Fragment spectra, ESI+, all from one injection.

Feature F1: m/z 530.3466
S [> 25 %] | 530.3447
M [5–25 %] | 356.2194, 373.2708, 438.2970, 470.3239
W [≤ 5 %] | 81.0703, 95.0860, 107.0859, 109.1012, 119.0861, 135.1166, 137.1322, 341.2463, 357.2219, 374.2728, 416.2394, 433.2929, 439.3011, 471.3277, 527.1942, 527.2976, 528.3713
Likely formula C29H49NO6 ([M+Na]+, ion C29H49NNaO6+). (p = 0.97). Retention time: 864 s.
Assigned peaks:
  81.0703: C6H9+
  95.0860: C7H11+
  107.0859: C8H11+
  109.1012: C8H13+
  119.0861: C9H11+
  356.2194: C20H31NNaO3+
  416.2394: C22H35NNaO5+
  470.3239: C27H45NNaO4+ (loss of C2H4O2)
  530.3447: C29H49NNaO6+ (precursor)

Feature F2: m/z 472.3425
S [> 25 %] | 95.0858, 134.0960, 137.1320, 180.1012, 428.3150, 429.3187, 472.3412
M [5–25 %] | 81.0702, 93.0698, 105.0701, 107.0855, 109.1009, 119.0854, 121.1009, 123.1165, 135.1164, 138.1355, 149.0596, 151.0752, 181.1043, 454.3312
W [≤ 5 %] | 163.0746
The ion is C29H46NO4+. (p = 0.96). Retention time: 909 s.
Assigned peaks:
  81.0702: C6H9+
  93.0698: C7H9+
  95.0858: C7H11+
  105.0701: C8H9+
  107.0855: C8H11+
  109.1009: C8H13+
  119.0854: C9H11+
  134.0960: C9H12N+
  149.0596: C9H9O2+
  151.0752: C9H11O2+
  163.0746: C10H11O2+
  180.1012: C10H14NO2+
  428.3150: C27H42NO3+ (loss of C2H4O)
  454.3312: C29H44NO3+ (loss of H2O)
  472.3412: C29H46NO4+ (precursor)

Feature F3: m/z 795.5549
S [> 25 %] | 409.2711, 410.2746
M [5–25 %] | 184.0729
The ion is C50H76NaO6+. Another ion of the same compound would help confirm this. (p = 0.96). Retention time: 916 s.

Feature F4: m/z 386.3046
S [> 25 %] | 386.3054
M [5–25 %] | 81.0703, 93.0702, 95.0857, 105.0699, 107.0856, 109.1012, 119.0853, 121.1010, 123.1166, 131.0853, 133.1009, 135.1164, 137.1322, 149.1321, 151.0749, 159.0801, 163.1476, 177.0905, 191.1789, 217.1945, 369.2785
The ion is C25H40NO2+. (p = 0.99). Retention time: 937 s.
Assigned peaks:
  81.0703: C6H9+
  93.0702: C7H9+
  95.0857: C7H11+
  105.0699: C8H9+
  107.0856: C8H11+
  109.1012: C8H13+
  119.0853: C9H11+
  131.0853: C10H11+
  133.1009: C10H13+
  149.1321: C11H17+
  151.0749: C9H11O2+
  159.0801: C11H11O+
  163.1476: C12H19+
  177.0905: C11H13O2+
  191.1789: C14H23+
  217.1945: C16H25+
  369.2785: C25H37O2+ (loss of NH3)
  386.3054: C25H40NO2+ (precursor)

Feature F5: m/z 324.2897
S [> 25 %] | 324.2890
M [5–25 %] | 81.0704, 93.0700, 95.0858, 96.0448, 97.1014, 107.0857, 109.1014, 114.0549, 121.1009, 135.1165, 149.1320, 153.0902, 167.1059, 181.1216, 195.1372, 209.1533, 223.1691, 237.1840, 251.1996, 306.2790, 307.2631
Likely formula C20H37NO2 ([M+H]+, ion C20H38NO2+). (p = 0.86). Retention time: 919 s.
Assigned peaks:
  81.0704: C6H9+
  93.0700: C7H9+
  95.0858: C7H11+
  96.0448: C5H6NO+
  97.1014: C7H13+
  107.0857: C8H11+
  109.1014: C8H13+
  114.0549: C5H8NO2+
  149.1320: C11H17+
  153.0902: C9H13O2+
  167.1059: C10H15O2+
  181.1216: C11H17O2+
  195.1372: C12H19O2+
  209.1533: C13H21O2+
  223.1691: C14H23O2+
  237.1840: C15H25O2+ (loss of C5H13N)
  251.1996: C16H27O2+ (loss of C4H11N)
  306.2790: C20H36NO+ (loss of H2O)
  307.2631: C20H35O2+ (loss of NH3)
  324.2890: C20H38NO2+ (precursor)

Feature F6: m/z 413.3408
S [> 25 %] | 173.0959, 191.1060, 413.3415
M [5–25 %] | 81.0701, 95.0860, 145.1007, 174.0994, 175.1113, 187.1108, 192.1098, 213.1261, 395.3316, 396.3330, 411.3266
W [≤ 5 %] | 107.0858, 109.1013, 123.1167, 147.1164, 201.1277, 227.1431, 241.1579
Likely formula C28H44O2 ([M+H]+, ion C28H45O2+). Class: Steroids and steroid derivatives. (p = 0.98). Retention time: 938 s.
Assigned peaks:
  81.0701: C6H9+
  95.0860: C7H11+
  107.0858: C8H11+
  109.1013: C8H13+
  145.1007: C11H13+
  147.1164: C11H15+
  173.0959: C12H13O+
  175.1113: C12H15O+
  187.1108: C13H15O+
  191.1060: C12H15O2+
  201.1277: C14H17O+
  213.1261: C15H17O+
  227.1431: C16H19O+
  241.1579: C17H21O+
  395.3316: C28H43O+ (loss of H2O)
  413.3415: C28H45O2+ (precursor)
Structure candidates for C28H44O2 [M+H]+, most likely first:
  CC(C)C(C)CCC(C)C1CCC2C3=C(CCC21C)C1(C)CCC(O)CC1=CC3=O (in silico), p=20%
  something else, p=80%

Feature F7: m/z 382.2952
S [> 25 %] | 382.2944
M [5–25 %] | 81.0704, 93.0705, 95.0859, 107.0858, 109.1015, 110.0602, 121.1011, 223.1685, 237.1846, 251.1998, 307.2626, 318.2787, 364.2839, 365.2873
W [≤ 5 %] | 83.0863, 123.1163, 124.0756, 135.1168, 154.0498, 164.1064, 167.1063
The ion is C22H40NO4+. (p = 0.99). Retention time: 876 s.
Assigned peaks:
  81.0704: C6H9+
  83.0863: C6H11+
  93.0705: C7H9+
  95.0859: C7H11+
  107.0858: C8H11+
  109.1015: C8H13+
  110.0602: C6H8NO+
  124.0756: C7H10NO+
  154.0498: C7H8NO3+
  164.1064: C10H14NO+
  167.1063: C10H15O2+
  223.1685: C14H23O2+
  237.1846: C15H25O2+
  251.1998: C16H27O2+
  307.2626: C20H35O2+ (loss of C2H5NO2)
  318.2787: C21H36NO+ (loss of CH2O2 + H2O)
  364.2839: C22H38NO3+ (loss of H2O)
  382.2944: C22H40NO4+ (precursor)

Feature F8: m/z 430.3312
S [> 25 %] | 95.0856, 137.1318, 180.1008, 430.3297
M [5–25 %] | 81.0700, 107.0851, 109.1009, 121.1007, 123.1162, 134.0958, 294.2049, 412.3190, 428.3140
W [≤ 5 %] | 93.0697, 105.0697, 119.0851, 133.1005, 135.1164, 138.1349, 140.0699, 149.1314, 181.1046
The ion is C27H44NO3+. (p = 1.00). Retention time: 905 s.
Assigned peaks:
  81.0700: C6H9+
  93.0697: C7H9+
  95.0856: C7H11+
  105.0697: C8H9+
  107.0851: C8H11+
  109.1009: C8H13+
  119.0851: C9H11+
  133.1005: C10H13+
  134.0958: C9H12N+
  140.0699: C7H10NO2+
  149.1314: C11H17+
  180.1008: C10H14NO2+
  294.2049: C17H28NO3+
  412.3190: C27H42NO2+ (loss of H2O)
  430.3297: C27H44NO3+ (precursor)

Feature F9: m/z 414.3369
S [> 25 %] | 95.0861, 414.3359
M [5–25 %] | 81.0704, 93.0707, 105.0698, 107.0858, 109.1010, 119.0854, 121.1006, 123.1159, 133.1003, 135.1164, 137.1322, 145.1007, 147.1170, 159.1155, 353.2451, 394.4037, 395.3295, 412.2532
The ion is C27H44NO2+. (p = 0.97). Retention time: 889 s.
Assigned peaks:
  81.0704: C6H9+
  93.0707: C7H9+
  95.0861: C7H11+
  105.0698: C8H9+
  107.0858: C8H11+
  109.1010: C8H13+
  119.0854: C9H11+
  133.1003: C10H13+
  145.1007: C11H13+
  147.1170: C11H15+
  159.1155: C12H15+
  414.3359: C27H44NO2+ (precursor)

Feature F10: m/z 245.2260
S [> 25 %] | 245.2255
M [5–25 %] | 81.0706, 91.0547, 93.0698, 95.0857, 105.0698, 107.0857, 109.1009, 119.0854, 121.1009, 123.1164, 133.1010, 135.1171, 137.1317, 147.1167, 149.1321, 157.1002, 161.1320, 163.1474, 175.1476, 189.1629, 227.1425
The ion is C18H29+. (p = 1.00). Retention time: 931 s.
Assigned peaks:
  81.0706: C6H9+
  91.0547: C7H7+
  93.0698: C7H9+
  95.0857: C7H11+
  105.0698: C8H9+
  107.0857: C8H11+
  109.1009: C8H13+
  119.0854: C9H11+
  133.1010: C10H13+
  147.1167: C11H15+ (loss of C7H14)
  149.1321: C11H17+ (loss of C7H12)
  161.1320: C12H17+ (loss of C6H12)
  163.1474: C12H19+ (loss of C6H10)
  175.1476: C13H19+ (loss of C5H10)
  189.1629: C14H21+ (loss of C4H8)
  245.2255: C18H29+ (precursor)

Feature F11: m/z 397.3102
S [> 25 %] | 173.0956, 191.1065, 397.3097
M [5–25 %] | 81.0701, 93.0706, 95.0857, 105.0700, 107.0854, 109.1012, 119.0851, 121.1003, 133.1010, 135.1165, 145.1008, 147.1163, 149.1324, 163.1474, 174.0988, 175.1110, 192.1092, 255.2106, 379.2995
The ion is C27H41O2+. Class: Steroids and steroid derivatives. (p = 1.00). Retention time: 863 s.
Assigned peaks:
  81.0701: C6H9+
  93.0706: C7H9+
  95.0857: C7H11+
  105.0700: C8H9+
  107.0854: C8H11+
  109.1012: C8H13+
  119.0851: C9H11+
  133.1010: C10H13+
  145.1008: C11H13+
  147.1163: C11H15+
  149.1324: C11H17+
  163.1474: C12H19+
  173.0956: C12H13O+
  175.1110: C12H15O+
  191.1065: C12H15O2+
  255.2106: C19H27+
  379.2995: C27H39O+ (loss of H2O)
  397.3097: C27H41O2+ (precursor)

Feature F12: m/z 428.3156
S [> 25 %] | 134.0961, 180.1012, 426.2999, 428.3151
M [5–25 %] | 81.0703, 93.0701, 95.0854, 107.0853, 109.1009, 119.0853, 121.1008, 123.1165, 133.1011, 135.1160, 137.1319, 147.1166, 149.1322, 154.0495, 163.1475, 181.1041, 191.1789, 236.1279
The ion is C27H42NO3+. (p = 0.98). Retention time: 912 s.
Assigned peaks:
  81.0703: C6H9+
  93.0701: C7H9+
  95.0854: C7H11+
  107.0853: C8H11+
  109.1009: C8H13+
  119.0853: C9H11+
  133.1011: C10H13+
  134.0961: C9H12N+
  147.1166: C11H15+
  149.1322: C11H17+
  154.0495: C7H8NO3+
  163.1475: C12H19+
  180.1012: C10H14NO2+
  191.1789: C14H23+
  236.1279: C13H18NO3+
  428.3151: C27H42NO3+ (precursor)

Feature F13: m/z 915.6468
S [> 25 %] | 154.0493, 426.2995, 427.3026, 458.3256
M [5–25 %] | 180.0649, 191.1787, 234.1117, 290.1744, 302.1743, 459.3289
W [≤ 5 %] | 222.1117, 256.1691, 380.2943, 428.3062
The ion is C56H87N2O8+. (p = 0.94). Retention time: 920 s.
Assigned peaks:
  154.0493: C7H8NO3+
  180.0649: C9H10NO3+
  191.1787: C14H23+
  222.1117: C12H16NO3+
  234.1117: C13H16NO3+
  256.1691: C17H22NO+
  290.1744: C17H24NO3+
  302.1743: C18H24NO3+
  380.2943: C26H38NO+
  426.2995: C27H40NO3+
  458.3256: C28H44NO4+

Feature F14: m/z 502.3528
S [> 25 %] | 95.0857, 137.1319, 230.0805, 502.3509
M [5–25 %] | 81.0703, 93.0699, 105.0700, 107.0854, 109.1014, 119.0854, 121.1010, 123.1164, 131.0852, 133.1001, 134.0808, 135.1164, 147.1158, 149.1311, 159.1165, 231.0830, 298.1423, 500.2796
Tentative composition C30H48NO5+. (p = 0.84). Retention time: 909 s.
Assigned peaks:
  81.0703: C6H9+
  93.0699: C7H9+
  95.0857: C7H11+
  105.0700: C8H9+
  107.0854: C8H11+
  109.1014: C8H13+
  119.0854: C9H11+
  131.0852: C10H11+
  133.1001: C10H13+
  134.0808: C5H12NO3+
  147.1158: C11H15+
  149.1311: C11H17+
  159.1165: C12H15+
  230.0805: C13H12NO3+
  502.3509: C30H48NO5+ (precursor)

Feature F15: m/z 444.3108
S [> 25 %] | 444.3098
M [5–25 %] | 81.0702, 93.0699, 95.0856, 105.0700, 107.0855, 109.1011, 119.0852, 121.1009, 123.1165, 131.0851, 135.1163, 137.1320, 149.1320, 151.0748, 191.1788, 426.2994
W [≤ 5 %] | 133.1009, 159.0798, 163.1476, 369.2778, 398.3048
The ion is C27H42NO4+. (p = 1.00). Retention time: 898 s.
Assigned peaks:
  81.0702: C6H9+
  93.0699: C7H9+
  95.0856: C7H11+
  105.0700: C8H9+
  107.0855: C8H11+
  109.1011: C8H13+
  119.0852: C9H11+
  131.0851: C10H11+
  133.1009: C10H13+
  149.1320: C11H17+
  151.0748: C9H11O2+
  159.0798: C11H11O+
  163.1476: C12H19+
  191.1788: C14H23+
  369.2778: C25H37O2+ (loss of C2H5NO2)
  398.3048: C26H40NO2+ (loss of CH2O2)
  426.2994: C27H40NO3+ (loss of H2O)
  444.3098: C27H42NO4+ (precursor)

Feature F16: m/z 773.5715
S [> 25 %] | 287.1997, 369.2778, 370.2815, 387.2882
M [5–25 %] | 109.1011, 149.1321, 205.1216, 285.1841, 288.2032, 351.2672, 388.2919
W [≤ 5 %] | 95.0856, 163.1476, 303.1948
The ion is C50H77O6+. (p = 0.99). Retention time: 912 s.
Assigned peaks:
  95.0856: C7H11+
  109.1011: C8H13+
  149.1321: C11H17+
  163.1476: C12H19+
  205.1216: C13H17O2+
  285.1841: C19H25O2+
  287.1997: C19H27O2+
  303.1948: C19H27O3+
  351.2672: C25H35O+
  369.2778: C25H37O2+
  387.2882: C25H39O3+

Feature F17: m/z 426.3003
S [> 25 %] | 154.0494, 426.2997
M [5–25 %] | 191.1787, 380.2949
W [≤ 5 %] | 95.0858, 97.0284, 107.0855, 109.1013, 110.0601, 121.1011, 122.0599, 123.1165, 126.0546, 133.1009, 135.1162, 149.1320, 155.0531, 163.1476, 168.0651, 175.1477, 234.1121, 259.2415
The ion is C27H40NO3+. (p = 0.96). Retention time: 919 s.
Assigned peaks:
  95.0858: C7H11+
  97.0284: C5H5O2+
  107.0855: C8H11+
  109.1013: C8H13+
  110.0601: C6H8NO+
  122.0599: C7H8NO+
  126.0546: C6H8NO2+
  133.1009: C10H13+
  149.1320: C11H17+
  154.0494: C7H8NO3+
  163.1476: C12H19+
  168.0651: C8H10NO3+
  175.1477: C13H19+
  191.1787: C14H23+
  234.1121: C13H16NO3+
  259.2415: C19H31+
  380.2949: C26H38NO+ (loss of CH2O2)
  426.2997: C27H40NO3+ (precursor)

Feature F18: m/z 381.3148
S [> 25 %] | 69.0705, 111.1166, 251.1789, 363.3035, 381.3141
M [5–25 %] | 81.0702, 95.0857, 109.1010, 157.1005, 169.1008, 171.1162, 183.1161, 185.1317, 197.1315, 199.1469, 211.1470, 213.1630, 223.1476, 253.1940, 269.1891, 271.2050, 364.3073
The ion is C27H41O+. (p = 1.00). Retention time: 924 s.
Assigned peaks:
  69.0705: C5H9+
  81.0702: C6H9+
  95.0857: C7H11+
  109.1010: C8H13+
  111.1166: C8H15+
  157.1005: C12H13+
  169.1008: C13H13+
  171.1162: C13H15+
  183.1161: C14H15+
  185.1317: C14H17+
  197.1315: C15H17+
  199.1469: C15H19+
  211.1470: C16H19+
  213.1630: C16H21+
  223.1476: C17H19+
  251.1789: C19H23+
  253.1940: C19H25+
  269.1891: C19H25O+
  271.2050: C19H27O+
  363.3035: C27H39+ (loss of H2O)
  381.3141: C27H41O+ (precursor)

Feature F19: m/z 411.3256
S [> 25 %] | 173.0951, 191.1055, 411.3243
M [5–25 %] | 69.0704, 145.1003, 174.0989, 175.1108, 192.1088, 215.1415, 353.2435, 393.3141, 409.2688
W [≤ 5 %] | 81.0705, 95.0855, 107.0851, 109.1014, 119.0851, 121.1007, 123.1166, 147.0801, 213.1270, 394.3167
The ion is C28H43O2+. Class: Steroids and steroid derivatives. (p = 1.00). Retention time: 904 s.
Assigned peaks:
  69.0704: C5H9+
  81.0705: C6H9+
  95.0855: C7H11+
  107.0851: C8H11+
  109.1014: C8H13+
  119.0851: C9H11+
  145.1003: C11H13+
  147.0801: C10H11O+
  173.0951: C12H13O+
  175.1108: C12H15O+
  191.1055: C12H15O2+
  213.1270: C15H17O+
  215.1415: C15H19O+
  393.3141: C28H41O+ (loss of H2O)
  411.3243: C28H43O2+ (precursor)

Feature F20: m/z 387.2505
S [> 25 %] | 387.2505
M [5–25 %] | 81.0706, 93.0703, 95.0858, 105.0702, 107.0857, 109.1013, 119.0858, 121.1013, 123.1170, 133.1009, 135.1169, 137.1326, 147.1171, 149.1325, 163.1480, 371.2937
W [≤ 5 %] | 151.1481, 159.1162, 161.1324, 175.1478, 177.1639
Likely formula C22H36O4 ([M+Na]+, ion C22H36NaO4+). Class: Prenol lipids. (p = 0.95). Retention time: 871 s.
Assigned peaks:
  81.0706: C6H9+
  93.0703: C7H9+
  95.0858: C7H11+
  105.0702: C8H9+
  107.0857: C8H11+
  109.1013: C8H13+
  119.0858: C9H11+
  133.1009: C10H13+
  147.1171: C11H15+
  149.1325: C11H17+
  151.1481: C11H19+
  159.1162: C12H15+
  161.1324: C12H17+
  163.1480: C12H19+
  175.1478: C13H19+
  177.1639: C13H21+
  387.2505: C22H36NaO4+ (precursor)

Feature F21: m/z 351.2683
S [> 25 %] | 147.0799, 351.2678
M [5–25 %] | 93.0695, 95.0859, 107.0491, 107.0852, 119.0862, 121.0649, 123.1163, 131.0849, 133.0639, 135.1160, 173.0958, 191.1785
The ion is C25H35O+. (p = 0.90). Retention time: 931 s.
Assigned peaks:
  93.0695: C7H9+
  95.0859: C7H11+
  107.0491: C7H7O+
  107.0852: C8H11+
  119.0862: C9H11+
  121.0649: C8H9O+
  131.0849: C10H11+
  133.0639: C9H9O+
  147.0799: C10H11O+
  173.0958: C12H13O+
  191.1785: C14H23+
  351.2678: C25H35O+ (precursor)

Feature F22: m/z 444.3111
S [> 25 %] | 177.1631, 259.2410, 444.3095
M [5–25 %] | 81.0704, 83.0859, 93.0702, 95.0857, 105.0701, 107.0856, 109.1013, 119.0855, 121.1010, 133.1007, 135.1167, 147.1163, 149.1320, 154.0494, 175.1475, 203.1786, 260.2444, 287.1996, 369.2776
The ion is C27H42NO4+. (p = 1.00). Retention time: 867 s.
Assigned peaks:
  81.0704: C6H9+
  83.0859: C6H11+
  93.0702: C7H9+
  95.0857: C7H11+
  105.0701: C8H9+
  107.0856: C8H11+
  109.1013: C8H13+
  119.0855: C9H11+
  133.1007: C10H13+
  147.1163: C11H15+
  149.1320: C11H17+
  154.0494: C7H8NO3+
  175.1475: C13H19+
  177.1631: C13H21+
  203.1786: C15H23+
  259.2410: C19H31+
  287.1996: C19H27O2+
  369.2776: C25H37O2+ (loss of C2H5NO2)
  444.3095: C27H42NO4+ (precursor)

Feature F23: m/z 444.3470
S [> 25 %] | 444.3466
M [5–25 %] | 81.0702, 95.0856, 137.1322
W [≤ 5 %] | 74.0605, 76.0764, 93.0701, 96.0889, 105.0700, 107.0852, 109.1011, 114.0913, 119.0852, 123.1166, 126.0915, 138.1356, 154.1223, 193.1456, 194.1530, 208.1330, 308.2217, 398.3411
Likely formula C28H45NO3 ([M+H]+, ion C28H46NO3+). (p = 0.94). Retention time: 936 s.
Assigned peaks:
  74.0605: C3H8NO+
  76.0764: C3H10NO+
  81.0702: C6H9+
  93.0701: C7H9+
  95.0856: C7H11+
  105.0700: C8H9+
  107.0852: C8H11+
  109.1011: C8H13+
  114.0913: C6H12NO+
  119.0852: C9H11+
  126.0915: C7H12NO+
  154.1223: C9H16NO+
  194.1530: C12H20NO+
  208.1330: C12H18NO2+
  308.2217: C18H30NO3+
  398.3411: C27H44NO+ (loss of CH2O2)
  444.3466: C28H46NO3+ (precursor)

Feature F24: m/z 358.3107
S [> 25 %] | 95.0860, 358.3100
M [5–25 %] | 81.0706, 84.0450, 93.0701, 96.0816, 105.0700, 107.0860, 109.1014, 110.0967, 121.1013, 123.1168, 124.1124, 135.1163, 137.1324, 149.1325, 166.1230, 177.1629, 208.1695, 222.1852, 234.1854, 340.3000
The ion is C24H40NO+. (p = 1.00). Retention time: 861 s.
Assigned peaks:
  81.0706: C6H9+
  84.0450: C4H6NO+
  93.0701: C7H9+
  95.0860: C7H11+
  96.0816: C6H10N+
  105.0700: C8H9+
  107.0860: C8H11+
  109.1014: C8H13+
  110.0967: C7H12N+
  124.1124: C8H14N+
  149.1325: C11H17+
  166.1230: C10H16NO+
  177.1629: C13H21+
  208.1695: C13H22NO+
  222.1852: C14H24NO+
  234.1854: C15H24NO+
  340.3000: C24H38N+ (loss of H2O)
  358.3100: C24H40NO+ (precursor)

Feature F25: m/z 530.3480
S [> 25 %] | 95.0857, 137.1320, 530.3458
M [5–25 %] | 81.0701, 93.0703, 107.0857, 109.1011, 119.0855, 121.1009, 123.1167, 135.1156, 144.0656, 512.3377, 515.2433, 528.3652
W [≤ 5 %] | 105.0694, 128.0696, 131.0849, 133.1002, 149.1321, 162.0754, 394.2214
The ion is C31H48NO6+. (p = 0.96). Retention time: 900 s.
Assigned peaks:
  81.0701: C6H9+
  93.0703: C7H9+
  95.0857: C7H11+
  105.0694: C8H9+
  107.0857: C8H11+
  109.1011: C8H13+
  119.0855: C9H11+
  128.0696: C6H10NO2+
  131.0849: C10H11+
  133.1002: C10H13+
  144.0656: C6H10NO3+
  149.1321: C11H17+
  162.0754: C6H12NO4+
  394.2214: C21H32NO6+
  512.3377: C31H46NO5+ (loss of H2O)
  530.3458: C31H48NO6+ (precursor)

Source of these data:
Organism: Tethya (sponge)
Sample metadata: method: C18 reversed phase, positive ESI, Bruker ImpactII Qq-TOF; setting: Solomon Islands; material: frozen sponge tissue; extract: dichloromethane-methanol (1:1)
Project: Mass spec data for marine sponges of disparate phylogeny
